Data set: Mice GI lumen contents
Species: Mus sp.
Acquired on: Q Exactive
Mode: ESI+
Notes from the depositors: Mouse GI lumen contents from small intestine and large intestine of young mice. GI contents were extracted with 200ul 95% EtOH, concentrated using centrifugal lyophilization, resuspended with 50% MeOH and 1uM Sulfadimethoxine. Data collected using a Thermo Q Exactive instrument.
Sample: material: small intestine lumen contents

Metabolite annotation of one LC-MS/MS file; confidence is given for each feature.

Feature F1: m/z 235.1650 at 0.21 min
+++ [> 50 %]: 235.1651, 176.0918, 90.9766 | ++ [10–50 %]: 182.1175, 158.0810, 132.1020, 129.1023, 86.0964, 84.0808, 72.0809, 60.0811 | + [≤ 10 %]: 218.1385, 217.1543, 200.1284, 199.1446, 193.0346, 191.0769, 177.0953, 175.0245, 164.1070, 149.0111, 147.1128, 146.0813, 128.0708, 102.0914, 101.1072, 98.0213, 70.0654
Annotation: The ion is C10H23N2O4+.
Peaks: m/z 60.0811 C3H10N+; m/z 70.0654 C4H8N+; m/z 72.0809 C4H10N+; m/z 84.0808 C5H10N+; m/z 86.0964 C5H12N+; m/z 101.1072 C5H13N2+; m/z 102.0914 C5H12NO+; m/z 128.0708 C6H10NO2+; m/z 129.1023 C6H13N2O+; m/z 132.1020 C6H14NO2+; m/z 146.0813 C6H12NO3+ loss of C4H11NO; m/z 147.1128 C6H15N2O2+ loss of C4H8O2; m/z 158.0810 C7H12NO3+ loss of C3H11NO; m/z 164.1070 C10H14NO+ loss of H9NO3; m/z 176.0918 C7H14NO4+ loss of C3H9N; m/z 182.1175 C10H16NO2+ loss of 2 H2O + NH3; m/z 199.1446 C10H19N2O2+ loss of 2 H2O; m/z 200.1284 C10H18NO3+ loss of H2O + NH3; m/z 217.1543 C10H21N2O3+ loss of H2O; m/z 218.1385 C10H20NO4+ loss of NH3; m/z 235.1651 C10H23N2O4+ (precursor)

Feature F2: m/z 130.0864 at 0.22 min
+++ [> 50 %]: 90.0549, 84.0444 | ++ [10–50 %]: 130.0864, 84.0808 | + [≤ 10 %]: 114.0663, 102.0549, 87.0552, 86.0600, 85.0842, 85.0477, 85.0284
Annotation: C6H12NO2+; most likely C6H11NO2 as [M+H]+. No structure assigned.
Ranked candidates for C6H11NO2 [M+H]+: 2-(prop-1-en-2-ylamino)propanoic acid, C=C(C)NC(C)C(=O)O (0.17); other (0.83)
Peaks: m/z 84.0444 C4H6NO+ loss of C2H6O; m/z 84.0808 C5H10N+ loss of CH2O2; m/z 90.0549 C3H8NO2+ loss of C3H4; m/z 130.0864 C6H12NO2+ (precursor)

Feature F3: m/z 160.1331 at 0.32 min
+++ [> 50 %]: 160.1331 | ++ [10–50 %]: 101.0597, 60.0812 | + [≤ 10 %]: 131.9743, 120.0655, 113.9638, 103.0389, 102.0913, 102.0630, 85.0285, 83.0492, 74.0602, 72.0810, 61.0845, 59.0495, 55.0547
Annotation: The ion is C8H18NO2+.
Peaks: m/z 55.0547 C4H7+; m/z 60.0812 C3H10N+; m/z 72.0810 C4H10N+ loss of C4H8O2; m/z 83.0492 C5H7O+ loss of C3H11NO; m/z 85.0285 C4H5O2+ loss of C4H13N; m/z 101.0597 C5H9O2+ loss of C3H9N; m/z 160.1331 C8H18NO2+ (precursor)

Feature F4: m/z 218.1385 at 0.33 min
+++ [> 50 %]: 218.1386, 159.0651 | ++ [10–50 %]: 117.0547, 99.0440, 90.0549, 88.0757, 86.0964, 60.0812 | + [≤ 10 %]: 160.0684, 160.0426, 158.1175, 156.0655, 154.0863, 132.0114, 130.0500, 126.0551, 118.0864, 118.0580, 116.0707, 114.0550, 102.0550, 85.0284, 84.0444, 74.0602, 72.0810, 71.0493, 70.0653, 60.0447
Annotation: The ion is C10H20NO4+.
Peaks: m/z 60.0447 C2H6NO+; m/z 60.0812 C3H10N+; m/z 70.0653 C4H8N+; m/z 71.0493 C4H7O+; m/z 72.0810 C4H10N+; m/z 74.0602 C3H8NO+; m/z 84.0444 C4H6NO+; m/z 85.0284 C4H5O2+; m/z 86.0964 C5H12N+; m/z 88.0757 C4H10NO+; m/z 90.0549 C3H8NO2+; m/z 99.0440 C5H7O2+; m/z 102.0550 C4H8NO2+; m/z 114.0550 C5H8NO2+; m/z 116.0707 C5H10NO2+; m/z 117.0547 C5H9O3+; m/z 118.0864 C5H12NO2+; m/z 130.0500 C5H8NO3+ loss of C5H12O; m/z 154.0863 C8H12NO2+ loss of C2H8O2; m/z 158.1175 C8H16NO2+ loss of C2H4O2; m/z 159.0651 C7H11O4+ loss of C3H9N; m/z 218.1386 C10H20NO4+ (precursor)

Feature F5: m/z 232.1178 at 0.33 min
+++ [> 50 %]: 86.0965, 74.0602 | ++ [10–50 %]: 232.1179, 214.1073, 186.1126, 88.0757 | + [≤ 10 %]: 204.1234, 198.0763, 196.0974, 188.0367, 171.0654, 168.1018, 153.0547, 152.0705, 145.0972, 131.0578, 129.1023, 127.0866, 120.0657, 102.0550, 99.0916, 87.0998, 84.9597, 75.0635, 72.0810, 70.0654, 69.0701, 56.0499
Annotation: The ion is C10H18NO5+.
Peaks: m/z 56.0499 C3H6N+; m/z 69.0701 C5H9+; m/z 72.0810 C4H10N+; m/z 74.0602 C3H8NO+; m/z 86.0965 C5H12N+; m/z 88.0757 C4H10NO+; m/z 120.0657 C4H10NO3+; m/z 152.0705 C8H10NO2+ loss of C2H8O3; m/z 168.1018 C9H14NO2+ loss of CH2O2 + H2O; m/z 186.1126 C9H16NO3+ loss of CH2O2; m/z 198.0763 C9H12NO4+ loss of CH6O; m/z 214.1073 C10H16NO4+ loss of H2O; m/z 232.1179 C10H18NO5+ (precursor)

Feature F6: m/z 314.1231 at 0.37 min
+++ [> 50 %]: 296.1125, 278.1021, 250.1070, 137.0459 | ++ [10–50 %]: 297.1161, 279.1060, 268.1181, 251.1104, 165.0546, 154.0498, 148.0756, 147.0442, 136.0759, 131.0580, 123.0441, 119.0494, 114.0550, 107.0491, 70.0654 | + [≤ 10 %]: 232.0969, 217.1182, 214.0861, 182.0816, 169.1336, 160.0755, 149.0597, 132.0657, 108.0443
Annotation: C14H20NO7+; most likely C14H19NO7 as [M+H]+. No structure assigned.
Ranked candidates for C14H19NO7 [M+H]+: O=C(O)C(Cc1ccc(O)cc1)NCC1(O)OCC(O)C1O (in silico) (0.13); O=C(O)C(Cc1ccc(O)cc1)NCC(=O)C(O)C(O)CO (in silico) (0.06); other (0.81)
Peaks: m/z 70.0654 C4H8N+; m/z 107.0491 C7H7O+; m/z 108.0443 C6H6NO+; m/z 114.0550 C5H8NO2+; m/z 119.0494 C8H7O+; m/z 123.0441 C7H7O2+; m/z 132.0657 C5H10NO3+; m/z 136.0759 C8H10NO+; m/z 147.0442 C9H7O2+; m/z 148.0756 C9H10NO+; m/z 149.0597 C9H9O2+; m/z 154.0498 C7H8NO3+; m/z 160.0755 C10H10NO+; m/z 165.0546 C9H9O3+; m/z 182.0816 C9H12NO3+; m/z 214.0861 C13H12NO2+; m/z 232.0969 C13H14NO3+ loss of CH6O4; m/z 250.1070 C13H16NO4+ loss of CH2O2 + H2O; m/z 268.1181 C13H18NO5+ loss of CH2O2; m/z 278.1021 C14H16NO5+ loss of 2 H2O; m/z 296.1125 C14H18NO6+ loss of H2O

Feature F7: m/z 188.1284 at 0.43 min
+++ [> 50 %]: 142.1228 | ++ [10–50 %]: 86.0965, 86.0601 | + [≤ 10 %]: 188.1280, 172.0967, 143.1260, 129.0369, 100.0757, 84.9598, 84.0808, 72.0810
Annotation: C9H18NO3+; most likely C9H17NO3 as [M+H]+. No structure assigned.
Ranked candidates for C9H17NO3 [M+H]+: 4-methyl-2-(propanoylamino)pentanoic acid, CCC(=O)NC(CC(C)C)C(=O)O (0.05); 4-methyl-2-(2-oxopropylamino)pentanoic acid, CC(=O)CNC(CC(C)C)C(=O)O (0.05); 3-methyl-2-(propanoylamino)pentanoic acid, CCC(=O)NC(C(=O)O)C(C)CC (in silico) (0.04); other (0.86)
Peaks: m/z 86.0601 C4H8NO+; m/z 86.0965 C5H12N+; m/z 100.0757 C5H10NO+ loss of C4H8O2; m/z 142.1228 C8H16NO+ loss of CH2O2; m/z 188.1280 C9H18NO3+ (precursor)

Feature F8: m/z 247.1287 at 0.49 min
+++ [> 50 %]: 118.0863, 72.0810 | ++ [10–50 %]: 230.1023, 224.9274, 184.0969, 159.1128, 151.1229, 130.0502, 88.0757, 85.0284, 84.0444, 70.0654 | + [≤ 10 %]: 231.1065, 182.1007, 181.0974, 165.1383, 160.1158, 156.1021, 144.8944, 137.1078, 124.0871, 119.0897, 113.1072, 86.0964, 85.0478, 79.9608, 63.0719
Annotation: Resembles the [M+H]+ spectrum of gamma-Glutamylleucine (CC(C)CC(NC(=O)CCC(N)C(=O)O)C(=O)O, m/z 261.1445); the precursor differs by -CH2. 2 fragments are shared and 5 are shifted. That gives C10H18N2O5 ([M+H]+). The scaffold is a hypothesis.
Peaks: m/z 72.0810 C4H10N+; m/z 84.0444 C4H6NO+; m/z 86.0964 C5H12N+; m/z 118.0863 C5H12NO2+; m/z 130.0502 C5H8NO3+; m/z 156.1021 C8H14NO2+ loss of C2H5NO3; m/z 184.0969 C9H14NO3+ loss of CH5NO2; m/z 230.1023 C10H16NO5+ loss of NH3

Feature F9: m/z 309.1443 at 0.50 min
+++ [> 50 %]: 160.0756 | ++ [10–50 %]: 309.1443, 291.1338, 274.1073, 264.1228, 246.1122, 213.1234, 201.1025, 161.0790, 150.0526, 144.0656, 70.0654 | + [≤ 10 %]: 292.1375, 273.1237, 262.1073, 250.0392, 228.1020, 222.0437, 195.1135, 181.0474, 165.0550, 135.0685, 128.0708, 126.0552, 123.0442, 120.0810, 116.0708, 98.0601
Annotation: C15H21N2O5+; most likely C15H20N2O5 as [M+H]+. No structure assigned.
Peaks: m/z 70.0654 C4H8N+; m/z 98.0601 C5H8NO+; m/z 126.0552 C6H8NO2+; m/z 128.0708 C6H10NO2+; m/z 144.0656 C6H10NO3+; m/z 160.0756 C10H10NO+; m/z 201.1025 C12H13N2O+; m/z 213.1234 C10H17N2O3+ loss of C5H4O2; m/z 246.1122 C14H16NO3+ loss of CH5NO2; m/z 262.1073 C14H16NO4+ loss of CH5NO; m/z 264.1228 C14H18NO4+ loss of CH3NO; m/z 274.1073 C15H16NO4+ loss of H2O + NH3; m/z 291.1338 C15H19N2O4+ loss of H2O; m/z 309.1443 C15H21N2O5+ (precursor)

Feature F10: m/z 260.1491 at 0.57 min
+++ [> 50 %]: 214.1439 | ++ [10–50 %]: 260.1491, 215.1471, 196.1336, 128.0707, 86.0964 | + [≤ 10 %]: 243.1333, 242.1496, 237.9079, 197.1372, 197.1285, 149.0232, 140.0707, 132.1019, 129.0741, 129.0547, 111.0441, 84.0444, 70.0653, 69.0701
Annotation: C12H22NO5+; most likely C12H21NO5 as [M+H]+. No structure assigned. Class: Carboxylic acids and derivatives.
Peaks: m/z 69.0701 C5H9+; m/z 86.0964 C5H12N+; m/z 128.0707 C6H10NO2+; m/z 132.1019 C6H14NO2+; m/z 140.0707 C7H10NO2+; m/z 196.1336 C11H18NO2+ loss of CH2O2 + H2O; m/z 214.1439 C11H20NO3+ loss of CH2O2; m/z 260.1491 C12H22NO5+ (precursor)

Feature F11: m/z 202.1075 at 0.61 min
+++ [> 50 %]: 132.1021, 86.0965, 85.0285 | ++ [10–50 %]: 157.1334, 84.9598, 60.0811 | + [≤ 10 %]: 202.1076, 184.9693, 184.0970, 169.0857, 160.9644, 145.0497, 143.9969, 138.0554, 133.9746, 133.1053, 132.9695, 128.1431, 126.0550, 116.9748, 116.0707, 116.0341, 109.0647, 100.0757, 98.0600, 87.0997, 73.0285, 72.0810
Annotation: The ion is C9H16NO4+.
Peaks: m/z 60.0811 C3H10N+; m/z 85.0285 C4H5O2+; m/z 86.0965 C5H12N+; m/z 109.0647 C7H9O+ loss of C2H7NO3; m/z 126.0550 C6H8NO2+ loss of C3H8O2; m/z 132.1021 C6H14NO2+ loss of C3H2O2; m/z 138.0554 C7H8NO2+ loss of C2H8O2; m/z 145.0497 C6H9O4+ loss of C3H7N; m/z 184.0970 C9H14NO3+ loss of H2O; m/z 202.1076 C9H16NO4+ (precursor)

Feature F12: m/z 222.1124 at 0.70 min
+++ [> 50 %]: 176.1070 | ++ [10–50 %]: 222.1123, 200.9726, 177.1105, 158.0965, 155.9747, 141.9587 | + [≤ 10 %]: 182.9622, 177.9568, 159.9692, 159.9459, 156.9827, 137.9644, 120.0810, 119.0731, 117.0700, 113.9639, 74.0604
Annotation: C12H16NO3+; most likely C12H15NO3 as [M+H]+. No structure assigned.
Ranked candidates for C12H15NO3 [M+H]+: 2-(2-oxopropylamino)-3-phenylpropanoic acid, CC(=O)CNC(Cc1ccccc1)C(=O)O (0.15); other (0.85)
Peaks: m/z 158.0965 C11H12N+ loss of CH2O2 + H2O; m/z 176.1070 C11H14NO+ loss of CH2O2; m/z 222.1123 C12H16NO3+ (precursor)

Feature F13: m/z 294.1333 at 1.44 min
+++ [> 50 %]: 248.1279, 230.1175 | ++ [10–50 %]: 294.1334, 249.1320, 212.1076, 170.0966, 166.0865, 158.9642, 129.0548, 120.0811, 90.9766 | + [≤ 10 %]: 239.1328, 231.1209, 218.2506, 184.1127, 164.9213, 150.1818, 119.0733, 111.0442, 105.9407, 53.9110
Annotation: C15H20NO5+; most likely C15H19NO5 as [M+H]+. No structure assigned. Class: Carboxylic acids and derivatives.
Peaks: m/z 111.0442 C6H7O2+; m/z 120.0811 C8H10N+; m/z 129.0548 C6H9O3+; m/z 166.0865 C9H12NO2+; m/z 170.0966 C12H12N+; m/z 184.1127 C13H14N+; m/z 212.1076 C14H14NO+ loss of CH6O4; m/z 230.1175 C14H16NO2+ loss of CH2O2 + H2O; m/z 248.1279 C14H18NO3+ loss of CH2O2; m/z 294.1334 C15H20NO5+ (precursor)

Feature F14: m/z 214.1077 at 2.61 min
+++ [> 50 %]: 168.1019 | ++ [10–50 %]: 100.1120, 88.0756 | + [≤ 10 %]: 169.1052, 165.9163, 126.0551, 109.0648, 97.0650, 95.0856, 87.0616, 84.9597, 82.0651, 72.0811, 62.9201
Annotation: Formula only (level 4): C10H15NO4, [M+H]+.
Peaks: m/z 72.0811 C4H10N+; m/z 82.0651 C5H8N+; m/z 88.0756 C4H10NO+; m/z 95.0856 C7H11+; m/z 97.0650 C6H9O+; m/z 100.1120 C6H14N+; m/z 109.0648 C7H9O+; m/z 126.0551 C6H8NO2+ loss of C4H8O2; m/z 168.1019 C9H14NO2+ loss of CH2O2

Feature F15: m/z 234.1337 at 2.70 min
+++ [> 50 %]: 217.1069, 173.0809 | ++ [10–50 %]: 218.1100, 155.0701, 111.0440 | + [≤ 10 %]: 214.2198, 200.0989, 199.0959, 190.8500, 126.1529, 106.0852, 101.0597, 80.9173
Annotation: The ion is C10H20NO5+.
Peaks: m/z 101.0597 C5H9O2+; m/z 111.0440 C6H7O2+; m/z 155.0701 C8H11O3+ loss of C2H9NO2; m/z 173.0809 C8H13O4+ loss of C2H7NO; m/z 199.0959 C10H15O4+ loss of H2O + NH3; m/z 217.1069 C10H17O5+ loss of NH3

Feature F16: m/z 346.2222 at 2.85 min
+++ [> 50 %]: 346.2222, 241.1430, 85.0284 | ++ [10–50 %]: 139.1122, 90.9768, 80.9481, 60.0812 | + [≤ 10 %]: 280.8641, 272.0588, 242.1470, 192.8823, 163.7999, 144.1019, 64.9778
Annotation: CAR 10:1;O2, C17H31NO6, [M+H]+; acylcarnitine by its class-specific fragments. Only the carbons, unsaturation and extra oxygens of the chain are known.
Peaks: m/z 60.0812 C3H10N+; m/z 85.0284 C4H5O2+; m/z 139.1122 C9H15O+; m/z 144.1019 C7H14NO2+; m/z 241.1430 C13H21O4+; m/z 346.2222 C17H32NO6+ (precursor)

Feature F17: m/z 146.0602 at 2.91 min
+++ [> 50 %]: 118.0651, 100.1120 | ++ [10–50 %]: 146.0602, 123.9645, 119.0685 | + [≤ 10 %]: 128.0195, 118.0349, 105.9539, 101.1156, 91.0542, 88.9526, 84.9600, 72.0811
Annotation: The ion is C9H8NO+.
Peaks: m/z 118.0651 C8H8N+ loss of CO; m/z 146.0602 C9H8NO+ (precursor)

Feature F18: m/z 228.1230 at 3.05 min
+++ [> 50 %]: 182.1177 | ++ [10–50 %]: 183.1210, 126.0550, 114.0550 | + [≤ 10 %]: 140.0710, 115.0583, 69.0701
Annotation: C11H18NO4+; most likely C11H17NO4 as [M+H]+. No structure assigned.
Ranked candidates for C11H17NO4 [M+H]+: 2-(2,6-dioxopiperidin-1-yl)-4-methylpentanoic acid, CC(C)CC(C(=O)O)N1C(=O)CCCC1=O (0.15); 2-(2,6-dioxopiperidin-1-yl)-3-methylpentanoic acid, CCC(C)C(C(=O)O)N1C(=O)CCCC1=O (0.14); 2-(2,6-dioxopiperidin-1-yl)hexanoic acid, CCCCC(C(=O)O)N1C(=O)CCCC1=O (0.08); other (0.63)
Peaks: m/z 69.0701 C5H9+; m/z 114.0550 C5H8NO2+; m/z 126.0550 C6H8NO2+; m/z 182.1177 C10H16NO2+ loss of CH2O2

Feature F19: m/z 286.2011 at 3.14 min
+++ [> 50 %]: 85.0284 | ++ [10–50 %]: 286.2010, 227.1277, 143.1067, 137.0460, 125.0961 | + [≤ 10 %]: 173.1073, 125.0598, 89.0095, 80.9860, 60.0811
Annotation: The ion is C15H28NO4+.
Peaks: m/z 85.0284 C4H5O2+; m/z 125.0961 C8H13O+; m/z 143.1067 C8H15O2+; m/z 227.1277 C12H19O4+ loss of C3H9N; m/z 286.2010 C15H28NO4+ (precursor)

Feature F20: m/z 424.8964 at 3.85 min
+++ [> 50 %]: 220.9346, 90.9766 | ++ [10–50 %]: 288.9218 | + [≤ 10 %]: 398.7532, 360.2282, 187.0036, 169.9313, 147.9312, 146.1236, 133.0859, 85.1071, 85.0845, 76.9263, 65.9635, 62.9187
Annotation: No annotation.

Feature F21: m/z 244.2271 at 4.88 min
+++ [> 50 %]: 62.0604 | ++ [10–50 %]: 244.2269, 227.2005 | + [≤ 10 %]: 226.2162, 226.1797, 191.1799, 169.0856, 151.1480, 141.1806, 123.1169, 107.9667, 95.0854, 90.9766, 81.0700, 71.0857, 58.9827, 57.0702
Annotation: Fragments are those of a N-acylethanolamine. Mass fits NAE 12:0, C14H29NO2, as [M+H]+.
Peaks: m/z 57.0702 C4H9+; m/z 62.0604 C2H8NO+; m/z 71.0857 C5H11+; m/z 95.0854 C7H11+; m/z 151.1480 C11H19+ loss of C3H11NO2; m/z 226.2162 C14H28NO+ loss of H2O; m/z 227.2005 C14H27O2+ loss of NH3; m/z 244.2269 C14H30NO2+ (precursor)

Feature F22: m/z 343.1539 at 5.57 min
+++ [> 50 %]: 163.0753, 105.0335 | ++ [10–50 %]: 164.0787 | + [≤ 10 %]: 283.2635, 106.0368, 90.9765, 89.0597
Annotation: The ion is C20H23O5+.
Peaks: m/z 105.0335 C7H5O+; m/z 163.0753 C10H11O2+
